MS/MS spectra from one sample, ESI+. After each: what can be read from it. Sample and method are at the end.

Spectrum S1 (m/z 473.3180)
57.070; 84 = C4H9+
76.895; 30
109.986; 36
249.068; 338 = C13H14O3P+
305.130; 517 = C17H22O3P+
360.061; 36
361.193; 999 = C21H30O3P+
362.195; 82
417.256; 349 = C25H38O3P+
418.255; 49
Interpretation: C29H46O3P+; most likely C29H45O3P as [M+H]+. No structure assigned. Estimated probability 0.93. Elutes at 423 s.
Ranked candidates for C29H45O3P [M+H]+: CC(C)(C)c1ccc(OP(C)(=O)Oc2ccc(C(C)(C)C)cc2C(C)(C)C)c(C(C)(C)C)c1, p=0.25 | bis(2,4-ditert-butylphenyl) methyl phosphite, COP(Oc1ccc(C(C)(C)C)cc1C(C)(C)C)Oc1ccc(C(C)(C)C)cc1C(C)(C)C, p=0.14 | Cc1cc(C(C)(C)C)c(OP(O)Oc2ccc(C(C)(C)C)cc2C(C)(C)C)c(C(C)(C)C)c1, p=0.11 | something else, p=0.50

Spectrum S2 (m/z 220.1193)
79.038; 53
85.918; 60
95.872; 68
105.915; 62
137.082; 477 = C6H9N4+
161.082; 200 = C8H9N4+
166.132; 68
178.108; 260 = C8H12N5+
179.093; 999 = C8H11N4O+
187.910; 72
197.104; 95
202.107; 69
205.159; 568
220.119; 261 = C10H14N5O+ precursor
Interpretation: Ion formula C10H14N5O+; adduct and structure open. This ion alone may not settle the call. Estimated probability 0.98. Elutes at 602 s.

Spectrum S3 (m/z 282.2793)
57.070; 231 = C4H9+
69.070; 443 = C5H9+
71.086; 205 = C5H11+
83.086; 431 = C6H11+
95.086; 177 = C7H11+
97.101; 381 = C7H13+
121.101; 194 = C9H13+
134.096; 244
135.116; 185 = C10H15+
153.128; 178 = C10H17O+
209.077; 175
248.241; 143
265.252; 268 = C18H33O+
282.280; 999 = C18H36NO+ precursor
Interpretation: Ion formula C18H36NO+; adduct and structure open. Likely class: Fatty Acyls. Estimated probability 1.00. Elutes at 390 s.

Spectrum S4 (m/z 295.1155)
53.989; 37
56.985; 44
95.086; 41 = C7H11+
123.041; 104 = C5H8NaO2+
123.080; 69 = C8H11O+
144.128; 41
179.068; 62 = C8H12NaO3+
195.098; 64
207.099; 72 = C10H16NaO3+
208.832; 44
237.110; 176 = C11H18NaO4+
295.115; 999 = C13H20NaO6+ precursor
Interpretation: Ion formula C13H20NaO6+; adduct and structure open. Estimated probability 0.96. Elutes at 396 s.

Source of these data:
Organism: Homo sapiens
Acquired on: Q Exactive
Study design: Untargeted LC-MS/MS profiling of plasma from patients with osteoarthritis. The runs are individual patient samples together with pooled QC and blanks, with no comparison groups.
Clinical group: osteoarthritis
Material: plasma
Study: 05122022 Osteoarthritis plasma
Keywords: plasma, arthritis
